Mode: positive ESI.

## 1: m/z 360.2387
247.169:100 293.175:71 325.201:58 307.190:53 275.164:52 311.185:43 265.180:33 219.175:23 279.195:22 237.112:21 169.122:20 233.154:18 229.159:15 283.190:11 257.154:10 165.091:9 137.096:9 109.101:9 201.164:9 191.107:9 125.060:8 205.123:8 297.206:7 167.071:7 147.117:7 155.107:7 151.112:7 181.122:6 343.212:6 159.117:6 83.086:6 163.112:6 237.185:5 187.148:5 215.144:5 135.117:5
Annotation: Composition C18H34NO6+; not identified further. It comes off at 551 s.
Peak formulas, by exact mass: 343.212: C18H31O6+ loss of NH3; 325.201: C18H29O5+ loss of H2O + NH3; 311.185: C17H27O5+ loss of CH7NO; 307.190: C18H27O4+ loss of 2 H2O + NH3; 297.206: C17H29O4+ loss of CH5NO2; 293.175: C17H25O4+ loss of CH9NO2; 283.190: C16H27O4+ loss of C2H7NO2; 279.195: C17H27O3+ loss of CH7NO3; 275.164: C17H23O3+ loss of CH11NO3; 265.180: C16H25O3+ loss of C2H9NO3; 257.154: C17H21O2+ loss of CH13NO4; 247.169: C16H23O2+ loss of C2H11NO4; 237.185: C15H25O2+ loss of C3H9NO4; 233.154: C15H21O2+ loss of C3H13NO4; 229.159: C16H21O+ loss of C2H13NO5; 219.175: C15H23O+ loss of C3H11NO5; 215.144: C15H19O+ loss of C3H15NO5; 201.164: C15H21+ loss of C3H13NO6; 191.107: C12H15O2+ loss of C6H19NO4; 187.148: C14H19+ loss of C4H15NO6; 181.122: C11H17O2+ loss of C7H17NO4; 169.122: C10H17O2+ loss of C8H17NO4; 167.071: C9H11O3+ loss of C9H23NO3; 165.091: C10H13O2+ loss of C8H21NO4; 163.112: C11H15O+ loss of C7H19NO5; 159.117: C12H15+; 155.107: C9H15O2+; 147.117: C11H15+; 137.096: C9H13O+; 125.060: C7H9O2+; 109.101: C8H13+; 83.086: C6H11+

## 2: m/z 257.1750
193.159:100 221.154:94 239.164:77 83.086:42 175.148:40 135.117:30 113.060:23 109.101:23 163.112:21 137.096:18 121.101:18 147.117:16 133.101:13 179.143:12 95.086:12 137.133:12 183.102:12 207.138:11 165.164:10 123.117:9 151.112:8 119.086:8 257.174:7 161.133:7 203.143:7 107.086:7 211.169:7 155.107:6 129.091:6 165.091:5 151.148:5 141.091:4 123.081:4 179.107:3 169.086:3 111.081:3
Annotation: Likely formula C14H24O4 ([M+H]+, ion C14H25O4+). It comes off at 552 s.
Peak formulas, by exact mass: 257.174: C14H25O4+ (precursor); 239.164: C14H23O3+ loss of H2O; 221.154: C14H21O2+ loss of 2 H2O; 211.169: C13H23O2+ loss of CH2O2; 207.138: C13H19O2+ loss of CH6O2; 203.143: C14H19O+ loss of 3 H2O; 193.159: C13H21O+ loss of CH2O2 + H2O; 183.102: C10H15O3+ loss of C4H10O; 179.143: C12H19O+ loss of C2H6O3; 175.148: C13H19+ loss of CH6O4; 165.164: C12H21+ loss of C2H4O4; 163.112: C11H15O+ loss of C3H10O3; 161.133: C12H17+ loss of C2H8O4; 155.107: C9H15O2+ loss of C5H10O2; 151.148: C11H19+ loss of C3H6O4; 147.117: C11H15+ loss of C3H10O4; 141.091: C8H13O2+ loss of C6H12O2; 137.133: C10H17+ loss of C4H8O4; 137.096: C9H13O+ loss of C5H12O3; 133.101: C10H13+ loss of C4H12O4; 129.091: C7H13O2+ loss of C7H12O2; 119.086: C9H11+ loss of C5H14O4; 113.060: C6H9O2+ loss of C8H16O2; 109.101: C8H13+ loss of C6H12O4; 107.086: C8H11+ loss of C6H14O4; 95.086: C7H11+ loss of C7H14O4; 83.086: C6H11+ loss of C8H14O4

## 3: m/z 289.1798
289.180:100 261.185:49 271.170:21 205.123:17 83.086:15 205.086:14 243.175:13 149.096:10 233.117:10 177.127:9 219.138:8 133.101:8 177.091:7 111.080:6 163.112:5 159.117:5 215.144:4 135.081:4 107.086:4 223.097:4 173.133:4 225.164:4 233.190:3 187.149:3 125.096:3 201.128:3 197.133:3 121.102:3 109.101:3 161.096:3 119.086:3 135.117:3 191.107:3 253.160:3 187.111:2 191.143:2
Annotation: Composition C18H25O3+; not identified further. It comes off at 553 s.
Peak formulas, by exact mass: 289.180: C18H25O3+ (precursor); 271.170: C18H23O2+ loss of H2O; 261.185: C17H25O2+ loss of CO; 253.160: C18H21O+ loss of 2 H2O; 243.175: C17H23O+ loss of CH2O2; 233.190: C16H25O+ loss of C2O2; 233.117: C14H17O3+ loss of C4H8; 225.164: C17H21+ loss of CH2O2 + H2O; 219.138: C14H19O2+ loss of C4H6O; 215.144: C15H19O+ loss of C3H6O2; 205.123: C13H17O2+ loss of C5H8O; 205.086: C12H13O3+ loss of C6H12; 201.128: C14H17O+ loss of C4H8O2; 197.133: C15H17+ loss of C3H8O3; 191.143: C13H19O+ loss of C5H6O2; 191.107: C12H15O2+ loss of C6H10O; 187.149: C14H19+ loss of C4H6O3; 187.111: C13H15O+ loss of C5H10O2; 177.127: C12H17O+ loss of C6H8O2; 177.091: C11H13O2+ loss of C7H12O; 173.133: C13H17+ loss of C5H8O3; 163.112: C11H15O+ loss of C7H10O2; 161.096: C11H13O+ loss of C7H12O2; 159.117: C12H15+ loss of C6H10O3; 149.096: C10H13O+ loss of C8H12O2; 135.081: C9H11O+ loss of C9H14O2; 133.101: C10H13+ loss of C8H12O3; 125.096: C8H13O+ loss of C10H12O2; 119.086: C9H11+ loss of C9H14O3; 111.080: C7H11O+ loss of C11H14O2; 109.101: C8H13+ loss of C10H12O3; 107.086: C8H11+ loss of C10H14O3; 83.086: C6H11+

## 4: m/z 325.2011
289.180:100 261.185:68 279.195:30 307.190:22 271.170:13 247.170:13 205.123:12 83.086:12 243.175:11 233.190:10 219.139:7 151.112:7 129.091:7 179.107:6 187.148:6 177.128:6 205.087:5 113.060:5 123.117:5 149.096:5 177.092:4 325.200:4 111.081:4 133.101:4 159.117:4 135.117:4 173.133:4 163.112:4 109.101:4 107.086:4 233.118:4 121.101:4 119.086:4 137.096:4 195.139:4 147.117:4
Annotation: Composition C18H29O5+; not identified further. It comes off at 553 s.
Peak formulas, by exact mass: 325.200: C18H29O5+ (precursor); 307.190: C18H27O4+ loss of H2O; 289.180: C18H25O3+ loss of 2 H2O; 279.195: C17H27O3+ loss of CH2O2; 271.170: C18H23O2+ loss of 3 H2O; 261.185: C17H25O2+ loss of CH2O2 + H2O; 247.170: C16H23O2+ loss of C2H6O3; 243.175: C17H23O+ loss of CH6O4; 233.190: C16H25O+ loss of C2H4O4; 219.139: C14H19O2+ loss of C4H10O3; 205.123: C13H17O2+ loss of C5H12O3; 187.148: C14H19+ loss of C4H10O5; 179.107: C11H15O2+ loss of C7H14O3; 177.128: C12H17O+ loss of C6H12O4; 177.092: C11H13O2+ loss of C7H16O3; 173.133: C13H17+ loss of C5H12O5; 163.112: C11H15O+ loss of C7H14O4; 159.117: C12H15+ loss of C6H14O5; 149.096: C10H13O+ loss of C8H16O4; 133.101: C10H13+ loss of C8H16O5; 129.091: C7H13O2+ loss of C11H16O3; 113.060: C6H9O2+; 111.081: C7H11O+; 109.101: C8H13+; 107.086: C8H11+; 83.086: C6H11+

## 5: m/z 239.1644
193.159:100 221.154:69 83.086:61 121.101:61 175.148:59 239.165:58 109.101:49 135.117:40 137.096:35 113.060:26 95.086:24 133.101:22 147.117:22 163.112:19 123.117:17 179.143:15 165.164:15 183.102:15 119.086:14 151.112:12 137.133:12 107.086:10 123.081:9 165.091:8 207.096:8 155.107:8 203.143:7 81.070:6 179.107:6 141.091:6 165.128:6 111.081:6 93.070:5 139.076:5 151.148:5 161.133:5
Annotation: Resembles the [M+H-H2O]+ spectrum of 5-hydroxyculmorin (CC1(C)C(O)CCC2(C)C3C(O)CC2(C)C(O)C31, m/z 237.1849); the precursor differs by +O -CH2. Ion formula C14H23O3+. The formula is firmer than the structure. Co-elutes with scan 2, which gives this ion as a fragment: possibly formed in the source. It comes off at 553 s.
Peak formulas, by exact mass: 239.165: C14H23O3+ (precursor); 221.154: C14H21O2+ loss of H2O; 203.143: C14H19O+ loss of 2 H2O; 193.159: C13H21O+ loss of CH2O2; 179.143: C12H19O+ loss of C2H4O2; 175.148: C13H19+ loss of CH2O2 + H2O; 165.091: C10H13O2+ loss of C4H10O; 163.112: C11H15O+ loss of C3H8O2; 161.133: C12H17+ loss of C2H6O3; 147.117: C11H15+ loss of C3H8O3; 139.076: C8H11O2+ loss of C6H12O; 137.133: C10H17+ loss of C4H6O3; 137.096: C9H13O+ loss of C5H10O2; 133.101: C10H13+ loss of C4H10O3; 123.081: C8H11O+ loss of C6H12O2; 119.086: C9H11+ loss of C5H12O3; 113.060: C6H9O2+ loss of C8H14O; 111.081: C7H11O+ loss of C7H12O2; 109.101: C8H13+ loss of C6H10O3; 107.086: C8H11+ loss of C6H12O3; 95.086: C7H11+ loss of C7H12O3; 93.070: C7H9+ loss of C7H14O3; 83.086: C6H11+ loss of C8H12O3; 81.070: C6H9+ loss of C8H14O3

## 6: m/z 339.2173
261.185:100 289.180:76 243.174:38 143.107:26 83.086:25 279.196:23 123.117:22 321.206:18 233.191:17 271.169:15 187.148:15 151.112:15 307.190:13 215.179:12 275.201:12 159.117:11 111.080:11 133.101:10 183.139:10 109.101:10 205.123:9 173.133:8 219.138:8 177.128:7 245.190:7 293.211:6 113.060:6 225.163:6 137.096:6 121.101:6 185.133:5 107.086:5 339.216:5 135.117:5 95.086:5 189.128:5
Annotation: Composition C19H31O5+; not identified further. It comes off at 554 s.
Peak formulas, by exact mass: 339.216: C19H31O5+ (precursor); 321.206: C19H29O4+ loss of H2O; 307.190: C18H27O4+ loss of CH4O; 293.211: C18H29O3+ loss of CH2O2; 289.180: C18H25O3+ loss of CH6O2; 279.196: C17H27O3+ loss of C2H4O2; 275.201: C18H27O2+ loss of CH2O2 + H2O; 271.169: C18H23O2+ loss of CH8O3; 261.185: C17H25O2+ loss of C2H6O3; 245.190: C17H25O+ loss of C2H6O4; 243.174: C17H23O+ loss of C2H8O4; 233.191: C16H25O+ loss of C3H6O4; 225.163: C17H21+ loss of C2H10O5; 219.138: C14H19O2+ loss of C5H12O3; 215.179: C16H23+ loss of C3H8O5; 205.123: C13H17O2+ loss of C6H14O3; 189.128: C13H17O+ loss of C6H14O4; 187.148: C14H19+ loss of C5H12O5; 185.133: C14H17+ loss of C5H14O5; 183.139: C11H19O2+ loss of C8H12O3; 177.128: C12H17O+ loss of C7H14O4; 173.133: C13H17+ loss of C6H14O5; 159.117: C12H15+ loss of C7H16O5; 143.107: C8H15O2+ loss of C11H16O3; 137.096: C9H13O+; 133.101: C10H13+; 113.060: C6H9O2+; 111.080: C7H11O+; 109.101: C8H13+; 107.086: C8H11+; 95.086: C7H11+; 83.086: C6H11+

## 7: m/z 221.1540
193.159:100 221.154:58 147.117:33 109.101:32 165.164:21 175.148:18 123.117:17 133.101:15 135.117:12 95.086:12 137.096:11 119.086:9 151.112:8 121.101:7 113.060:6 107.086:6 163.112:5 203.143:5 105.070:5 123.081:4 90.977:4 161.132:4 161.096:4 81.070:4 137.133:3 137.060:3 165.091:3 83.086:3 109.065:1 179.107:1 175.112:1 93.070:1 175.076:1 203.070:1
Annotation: Composition C14H21O2+; not identified further. It comes off at 555 s.
Peak formulas, by exact mass: 221.154: C14H21O2+ (precursor); 203.143: C14H19O+ loss of H2O; 193.159: C13H21O+ loss of CO; 175.148: C13H19+ loss of CH2O2; 165.164: C12H21+ loss of C2O2; 163.112: C11H15O+ loss of C3H6O; 161.132: C12H17+ loss of C2H4O2; 147.117: C11H15+ loss of C3H6O2; 137.096: C9H13O+ loss of C5H8O; 133.101: C10H13+ loss of C4H8O2; 123.081: C8H11O+ loss of C6H10O; 119.086: C9H11+ loss of C5H10O2; 113.060: C6H9O2+ loss of C8H12; 109.101: C8H13+ loss of C6H8O2; 107.086: C8H11+ loss of C6H10O2; 105.070: C8H9+ loss of C6H12O2; 95.086: C7H11+ loss of C7H10O2

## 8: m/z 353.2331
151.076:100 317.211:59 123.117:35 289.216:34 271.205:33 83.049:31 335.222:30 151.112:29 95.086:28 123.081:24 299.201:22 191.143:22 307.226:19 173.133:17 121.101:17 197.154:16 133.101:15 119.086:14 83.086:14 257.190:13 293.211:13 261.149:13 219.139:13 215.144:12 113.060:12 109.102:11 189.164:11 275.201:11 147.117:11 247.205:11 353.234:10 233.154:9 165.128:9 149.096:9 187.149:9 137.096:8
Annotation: Composition C20H33O5+; not identified further. It comes off at 557 s.
Peak formulas, by exact mass: 353.234: C20H33O5+ (precursor); 335.222: C20H31O4+ loss of H2O; 317.211: C20H29O3+ loss of 2 H2O; 307.226: C19H31O3+ loss of CH2O2; 299.201: C20H27O2+ loss of 3 H2O; 293.211: C18H29O3+ loss of C2H4O2; 289.216: C19H29O2+ loss of CH2O2 + H2O; 275.201: C18H27O2+ loss of C2H6O3; 271.205: C19H27O+ loss of CH6O4; 257.190: C18H25O+ loss of C2H8O4; 247.205: C17H27O+ loss of C3H6O4; 233.154: C15H21O2+ loss of C5H12O3; 219.139: C14H19O2+ loss of C6H14O3; 197.154: C12H21O2+ loss of C8H12O3; 191.143: C13H19O+ loss of C7H14O4; 189.164: C14H21+ loss of C6H12O5; 187.149: C14H19+ loss of C6H14O5; 173.133: C13H17+ loss of C7H16O5; 165.128: C11H17O+ loss of C9H16O4; 151.076: C9H11O2+; 149.096: C10H13O+; 147.117: C11H15+; 137.096: C9H13O+; 133.101: C10H13+; 123.081: C8H11O+; 119.086: C9H11+; 113.060: C6H9O2+; 109.102: C8H13+; 95.086: C7H11+; 83.086: C6H11+; 83.049: C5H7O+

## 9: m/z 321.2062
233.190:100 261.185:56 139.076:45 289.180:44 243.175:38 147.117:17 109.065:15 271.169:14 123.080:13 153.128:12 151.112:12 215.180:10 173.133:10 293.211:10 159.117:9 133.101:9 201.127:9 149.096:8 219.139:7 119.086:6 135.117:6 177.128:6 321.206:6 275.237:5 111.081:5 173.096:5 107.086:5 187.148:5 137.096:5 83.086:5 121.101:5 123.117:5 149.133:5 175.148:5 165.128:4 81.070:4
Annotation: Composition C19H29O4+; not identified further. It comes off at 559 s.
Peak formulas, by exact mass: 321.206: C19H29O4+ (precursor); 293.211: C18H29O3+ loss of CO; 289.180: C18H25O3+ loss of CH4O; 271.169: C18H23O2+ loss of CH6O2; 261.185: C17H25O2+ loss of C2H4O2; 243.175: C17H23O+ loss of C2H6O3; 233.190: C16H25O+ loss of C3H4O3; 219.139: C14H19O2+ loss of C5H10O2; 215.180: C16H23+ loss of C3H6O4; 201.127: C14H17O+ loss of C5H12O3; 187.148: C14H19+ loss of C5H10O4; 177.128: C12H17O+ loss of C7H12O3; 175.148: C13H19+ loss of C6H10O4; 173.133: C13H17+ loss of C6H12O4; 173.096: C12H13O+ loss of C7H16O3; 165.128: C11H17O+ loss of C8H12O3; 159.117: C12H15+ loss of C7H14O4; 153.128: C10H17O+ loss of C9H12O3; 149.133: C11H17+ loss of C8H12O4; 149.096: C10H13O+ loss of C9H16O3; 147.117: C11H15+ loss of C8H14O4; 139.076: C8H11O2+ loss of C11H18O2; 137.096: C9H13O+ loss of C10H16O3; 133.101: C10H13+ loss of C9H16O4; 123.080: C8H11O+ loss of C11H18O3; 119.086: C9H11+; 111.081: C7H11O+; 109.065: C7H9O+; 107.086: C8H11+; 83.086: C6H11+

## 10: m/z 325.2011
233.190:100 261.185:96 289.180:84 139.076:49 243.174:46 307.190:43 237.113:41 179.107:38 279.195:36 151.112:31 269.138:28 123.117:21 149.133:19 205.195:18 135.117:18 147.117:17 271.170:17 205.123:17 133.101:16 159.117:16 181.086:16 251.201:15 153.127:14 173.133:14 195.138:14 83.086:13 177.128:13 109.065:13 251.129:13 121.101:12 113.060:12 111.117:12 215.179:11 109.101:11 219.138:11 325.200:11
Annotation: Composition C18H29O5+; not identified further. It comes off at 559 s.
Peak formulas, by exact mass: 325.200: C18H29O5+ (precursor); 307.190: C18H27O4+ loss of H2O; 289.180: C18H25O3+ loss of 2 H2O; 279.195: C17H27O3+ loss of CH2O2; 271.170: C18H23O2+ loss of 3 H2O; 269.138: C14H21O5+ loss of C4H8; 261.185: C17H25O2+ loss of CH2O2 + H2O; 251.201: C16H27O2+ loss of C2H2O3; 251.129: C14H19O4+ loss of C4H10O; 243.174: C17H23O+ loss of CH6O4; 237.113: C13H17O4+ loss of C5H12O; 233.190: C16H25O+ loss of C2H4O4; 219.138: C14H19O2+ loss of C4H10O3; 215.179: C16H23+ loss of C2H6O5; 205.195: C15H25+ loss of C3H4O5; 205.123: C13H17O2+ loss of C5H12O3; 195.138: C12H19O2+ loss of C6H10O3; 181.086: C10H13O3+ loss of C8H16O2; 179.107: C11H15O2+ loss of C7H14O3; 177.128: C12H17O+ loss of C6H12O4; 173.133: C13H17+ loss of C5H12O5; 159.117: C12H15+ loss of C6H14O5; 153.127: C10H17O+ loss of C8H12O4; 149.133: C11H17+ loss of C7H12O5; 147.117: C11H15+ loss of C7H14O5; 139.076: C8H11O2+ loss of C10H18O3; 133.101: C10H13+ loss of C8H16O5; 113.060: C6H9O2+; 111.117: C8H15+; 109.101: C8H13+; 109.065: C7H9O+; 83.086: C6H11+

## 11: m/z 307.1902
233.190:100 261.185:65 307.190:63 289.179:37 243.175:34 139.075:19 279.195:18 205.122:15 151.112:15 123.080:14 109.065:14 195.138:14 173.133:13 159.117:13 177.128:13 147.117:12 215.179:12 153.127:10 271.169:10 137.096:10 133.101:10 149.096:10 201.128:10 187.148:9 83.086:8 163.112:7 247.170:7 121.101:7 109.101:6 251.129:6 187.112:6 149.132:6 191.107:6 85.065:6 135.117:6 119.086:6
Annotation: Level 3: related to the [M+H]+ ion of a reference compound, CC(C(=O)O)=C1CCC2(C)CCC(=O)C(C)C2C1=O, with +C3H6 (+42.0470 Da). So [M+H]+ of C18H26O4. The link is tentative. May be an in-source fragment of scan 10. It comes off at 559 s.
Peak formulas, by exact mass: 307.190: C18H27O4+ (precursor); 289.179: C18H25O3+ loss of H2O; 279.195: C17H27O3+ loss of CO; 271.169: C18H23O2+ loss of 2 H2O; 261.185: C17H25O2+ loss of CH2O2; 247.170: C16H23O2+ loss of C2H4O2; 243.175: C17H23O+ loss of CH2O2 + H2O; 233.190: C16H25O+ loss of C2H2O3; 215.179: C16H23+ loss of C2H4O4; 205.122: C13H17O2+ loss of C5H10O2; 201.128: C14H17O+ loss of C4H10O3; 191.107: C12H15O2+ loss of C6H12O2; 187.148: C14H19+ loss of C4H8O4; 187.112: C13H15O+ loss of C5H12O3; 177.128: C12H17O+ loss of C6H10O3; 173.133: C13H17+ loss of C5H10O4; 163.112: C11H15O+ loss of C7H12O3; 159.117: C12H15+ loss of C6H12O4; 153.127: C10H17O+ loss of C8H10O3; 149.132: C11H17+ loss of C7H10O4; 149.096: C10H13O+ loss of C8H14O3; 147.117: C11H15+ loss of C7H12O4; 137.096: C9H13O+ loss of C9H14O3; 133.101: C10H13+ loss of C8H14O4; 123.080: C8H11O+ loss of C10H16O3; 119.086: C9H11+ loss of C9H16O4; 109.065: C7H9O+ loss of C11H18O3

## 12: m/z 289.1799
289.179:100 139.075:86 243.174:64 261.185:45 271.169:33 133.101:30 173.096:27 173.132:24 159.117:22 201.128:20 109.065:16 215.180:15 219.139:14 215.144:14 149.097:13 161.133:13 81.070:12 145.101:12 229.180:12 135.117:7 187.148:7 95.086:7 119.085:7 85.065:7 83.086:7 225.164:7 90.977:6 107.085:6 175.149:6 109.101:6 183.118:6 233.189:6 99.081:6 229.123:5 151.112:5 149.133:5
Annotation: Composition C18H25O3+; not identified further. It comes off at 560 s.
Peak formulas, by exact mass: 289.179: C18H25O3+ (precursor); 271.169: C18H23O2+ loss of H2O; 261.185: C17H25O2+ loss of CO; 243.174: C17H23O+ loss of CH2O2; 229.123: C15H17O2+ loss of C3H8O; 225.164: C17H21+ loss of CH2O2 + H2O; 219.139: C14H19O2+ loss of C4H6O; 215.180: C16H23+ loss of C2H2O3; 215.144: C15H19O+ loss of C3H6O2; 201.128: C14H17O+ loss of C4H8O2; 187.148: C14H19+ loss of C4H6O3; 183.118: C14H15+ loss of C4H10O3; 175.149: C13H19+ loss of C5H6O3; 173.132: C13H17+ loss of C5H8O3; 173.096: C12H13O+ loss of C6H12O2; 161.133: C12H17+ loss of C6H8O3; 159.117: C12H15+ loss of C6H10O3; 149.133: C11H17+ loss of C7H8O3; 149.097: C10H13O+ loss of C8H12O2; 145.101: C11H13+ loss of C7H12O3; 139.075: C8H11O2+ loss of C10H14O; 133.101: C10H13+ loss of C8H12O3; 119.085: C9H11+ loss of C9H14O3; 109.101: C8H13+ loss of C10H12O3; 109.065: C7H9O+ loss of C11H16O2; 107.085: C8H11+ loss of C10H14O3; 99.081: C6H11O+ loss of C12H14O2; 95.086: C7H11+ loss of C11H14O3; 85.065: C5H9O+; 83.086: C6H11+; 81.070: C6H9+

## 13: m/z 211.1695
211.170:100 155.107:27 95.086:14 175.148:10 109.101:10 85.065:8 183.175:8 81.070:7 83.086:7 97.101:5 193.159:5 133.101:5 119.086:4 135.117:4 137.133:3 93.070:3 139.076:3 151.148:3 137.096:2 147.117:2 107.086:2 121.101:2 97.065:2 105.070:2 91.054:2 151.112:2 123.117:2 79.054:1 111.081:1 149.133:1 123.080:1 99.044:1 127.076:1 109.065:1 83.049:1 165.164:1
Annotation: Likely formula C13H22O2 ([M+H]+, ion C13H23O2+). It comes off at 560 s.
Peak formulas, by exact mass: 211.170: C13H23O2+ (precursor); 193.159: C13H21O+ loss of H2O; 183.175: C12H23O+ loss of CO; 175.148: C13H19+ loss of 2 H2O; 155.107: C9H15O2+ loss of C4H8; 151.148: C11H19+ loss of C2H4O2; 149.133: C11H17+ loss of C2H6O2; 147.117: C11H15+ loss of C2H8O2; 139.076: C8H11O2+ loss of C5H12; 137.133: C10H17+ loss of C3H6O2; 137.096: C9H13O+ loss of C4H10O; 133.101: C10H13+ loss of C3H10O2; 123.080: C8H11O+ loss of C5H12O; 111.081: C7H11O+ loss of C6H12O; 109.101: C8H13+ loss of C5H10O2; 107.086: C8H11+ loss of C5H12O2; 105.070: C8H9+ loss of C5H14O2; 97.101: C7H13+ loss of C6H10O2; 97.065: C6H9O+ loss of C7H14O; 95.086: C7H11+ loss of C6H12O2; 93.070: C7H9+ loss of C6H14O2; 91.054: C7H7+ loss of C6H16O2; 85.065: C5H9O+ loss of C8H14O; 83.086: C6H11+ loss of C7H12O2; 81.070: C6H9+ loss of C7H14O2; 79.054: C6H7+ loss of C7H16O2

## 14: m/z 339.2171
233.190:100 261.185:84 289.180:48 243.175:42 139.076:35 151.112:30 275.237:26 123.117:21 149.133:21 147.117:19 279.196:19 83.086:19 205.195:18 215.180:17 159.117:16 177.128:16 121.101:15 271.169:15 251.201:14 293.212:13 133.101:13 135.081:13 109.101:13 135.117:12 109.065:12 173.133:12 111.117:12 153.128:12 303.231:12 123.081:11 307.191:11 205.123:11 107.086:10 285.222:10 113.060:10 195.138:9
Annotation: Composition C19H31O5+; not identified further. It comes off at 560 s.
Peak formulas, by exact mass: 307.191: C18H27O4+ loss of CH4O; 293.212: C18H29O3+ loss of CH2O2; 289.180: C18H25O3+ loss of CH6O2; 279.196: C17H27O3+ loss of C2H4O2; 271.169: C18H23O2+ loss of CH8O3; 261.185: C17H25O2+ loss of C2H6O3; 251.201: C16H27O2+ loss of C3H4O3; 243.175: C17H23O+ loss of C2H8O4; 233.190: C16H25O+ loss of C3H6O4; 215.180: C16H23+ loss of C3H8O5; 205.195: C15H25+ loss of C4H6O5; 205.123: C13H17O2+ loss of C6H14O3; 195.138: C12H19O2+ loss of C7H12O3; 177.128: C12H17O+ loss of C7H14O4; 173.133: C13H17+ loss of C6H14O5; 159.117: C12H15+ loss of C7H16O5; 153.128: C10H17O+ loss of C9H14O4; 149.133: C11H17+ loss of C8H14O5; 147.117: C11H15+ loss of C8H16O5; 139.076: C8H11O2+; 135.081: C9H11O+; 133.101: C10H13+; 123.081: C8H11O+; 113.060: C6H9O2+; 111.117: C8H15+; 109.101: C8H13+; 109.065: C7H9O+; 107.086: C8H11+; 83.086: C6H11+

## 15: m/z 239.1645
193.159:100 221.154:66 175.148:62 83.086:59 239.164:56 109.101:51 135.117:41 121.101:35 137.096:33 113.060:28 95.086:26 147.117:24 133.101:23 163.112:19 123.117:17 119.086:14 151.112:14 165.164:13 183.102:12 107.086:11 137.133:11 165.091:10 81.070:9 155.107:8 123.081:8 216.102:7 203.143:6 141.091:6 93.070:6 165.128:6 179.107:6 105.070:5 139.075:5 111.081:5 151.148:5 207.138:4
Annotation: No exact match. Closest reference: 5-hydroxyculmorin, CC1(C)C(O)CCC2(C)C3C(O)CC2(C)C(O)C31 ([M+H-H2O]+ 237.1849), shifted by +1.9793 (+O -CH2). Ion formula C14H23O3+. Treat the relationship as a lead only. It comes off at 561 s.
Peak formulas, by exact mass: 239.164: C14H23O3+ (precursor); 221.154: C14H21O2+ loss of H2O; 203.143: C14H19O+ loss of 2 H2O; 193.159: C13H21O+ loss of CH2O2; 175.148: C13H19+ loss of CH2O2 + H2O; 165.091: C10H13O2+ loss of C4H10O; 163.112: C11H15O+ loss of C3H8O2; 147.117: C11H15+ loss of C3H8O3; 139.075: C8H11O2+ loss of C6H12O; 137.133: C10H17+ loss of C4H6O3; 137.096: C9H13O+ loss of C5H10O2; 133.101: C10H13+ loss of C4H10O3; 123.081: C8H11O+ loss of C6H12O2; 119.086: C9H11+ loss of C5H12O3; 113.060: C6H9O2+ loss of C8H14O; 111.081: C7H11O+ loss of C7H12O2; 109.101: C8H13+ loss of C6H10O3; 107.086: C8H11+ loss of C6H12O3; 105.070: C8H9+ loss of C6H14O3; 95.086: C7H11+ loss of C7H12O3; 93.070: C7H9+ loss of C7H14O3; 83.086: C6H11+ loss of C8H12O3; 81.070: C6H9+ loss of C8H14O3

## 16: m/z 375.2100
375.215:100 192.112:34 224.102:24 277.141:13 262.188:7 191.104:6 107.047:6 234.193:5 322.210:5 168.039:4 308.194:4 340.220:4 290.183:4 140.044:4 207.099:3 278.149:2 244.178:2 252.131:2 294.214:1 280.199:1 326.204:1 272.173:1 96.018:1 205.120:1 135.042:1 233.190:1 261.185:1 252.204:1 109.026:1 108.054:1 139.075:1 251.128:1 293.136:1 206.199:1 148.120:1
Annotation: No confident match or formula. It comes off at 562 s.

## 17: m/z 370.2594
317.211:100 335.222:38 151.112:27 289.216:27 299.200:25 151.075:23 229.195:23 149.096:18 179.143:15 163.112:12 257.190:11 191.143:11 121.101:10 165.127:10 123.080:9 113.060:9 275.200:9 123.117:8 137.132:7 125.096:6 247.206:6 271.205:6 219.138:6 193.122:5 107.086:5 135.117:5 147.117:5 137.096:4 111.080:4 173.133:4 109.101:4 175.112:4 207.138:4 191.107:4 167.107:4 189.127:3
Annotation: Composition C20H36NO5+; not identified further. It comes off at 562 s.
Peak formulas, by exact mass: 335.222: C20H31O4+ loss of H2O + NH3; 317.211: C20H29O3+ loss of 2 H2O + NH3; 299.200: C20H27O2+ loss of H9NO3; 289.216: C19H29O2+ loss of CH7NO3; 275.200: C18H27O2+ loss of C2H9NO3; 271.205: C19H27O+ loss of CH9NO4; 257.190: C18H25O+ loss of C2H11NO4; 247.206: C17H27O+ loss of C3H9NO4; 229.195: C17H25+ loss of C3H11NO5; 193.122: C12H17O2+ loss of C8H19NO3; 191.143: C13H19O+ loss of C7H17NO4; 179.143: C12H19O+ loss of C8H17NO4; 173.133: C13H17+ loss of C7H19NO5; 165.127: C11H17O+; 163.112: C11H15O+; 151.075: C9H11O2+; 149.096: C10H13O+; 147.117: C11H15+; 137.132: C10H17+; 137.096: C9H13O+; 125.096: C8H13O+; 123.080: C8H11O+; 113.060: C6H9O2+; 111.080: C7H11O+; 109.101: C8H13+; 107.086: C8H11+

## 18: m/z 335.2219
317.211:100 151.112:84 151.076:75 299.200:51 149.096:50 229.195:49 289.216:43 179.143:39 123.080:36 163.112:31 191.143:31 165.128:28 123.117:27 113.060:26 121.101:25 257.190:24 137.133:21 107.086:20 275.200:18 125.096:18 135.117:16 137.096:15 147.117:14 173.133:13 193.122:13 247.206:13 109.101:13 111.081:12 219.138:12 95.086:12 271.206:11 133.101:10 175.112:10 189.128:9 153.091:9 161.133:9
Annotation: Composition C20H31O4+; not identified further. It comes off at 562 s.
Peak formulas, by exact mass: 317.211: C20H29O3+ loss of H2O; 299.200: C20H27O2+ loss of 2 H2O; 289.216: C19H29O2+ loss of CH2O2; 275.200: C18H27O2+ loss of C2H4O2; 271.206: C19H27O+ loss of CH2O2 + H2O; 257.190: C18H25O+ loss of C2H6O3; 247.206: C17H27O+ loss of C3H4O3; 229.195: C17H25+ loss of C3H6O4; 219.138: C14H19O2+ loss of C6H12O2; 193.122: C12H17O2+ loss of C8H14O2; 191.143: C13H19O+ loss of C7H12O3; 189.128: C13H17O+ loss of C7H14O3; 179.143: C12H19O+ loss of C8H12O3; 175.112: C12H15O+ loss of C8H16O3; 173.133: C13H17+ loss of C7H14O4; 165.128: C11H17O+ loss of C9H14O3; 163.112: C11H15O+ loss of C9H16O3; 161.133: C12H17+ loss of C8H14O4; 153.091: C9H13O2+ loss of C11H18O2; 151.076: C9H11O2+ loss of C11H20O2; 149.096: C10H13O+ loss of C10H18O3; 147.117: C11H15+ loss of C9H16O4; 137.133: C10H17+ loss of C10H14O4; 137.096: C9H13O+ loss of C11H18O3; 133.101: C10H13+; 125.096: C8H13O+; 123.080: C8H11O+; 113.060: C6H9O2+; 111.081: C7H11O+; 109.101: C8H13+; 107.086: C8H11+; 95.086: C7H11+

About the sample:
Source given for the study: environmental samples
Acquired on: Q Exactive
Material: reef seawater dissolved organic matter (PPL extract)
Extract: solid-phase extraction (PPL)
Setting: coral reef, Moorea
Project: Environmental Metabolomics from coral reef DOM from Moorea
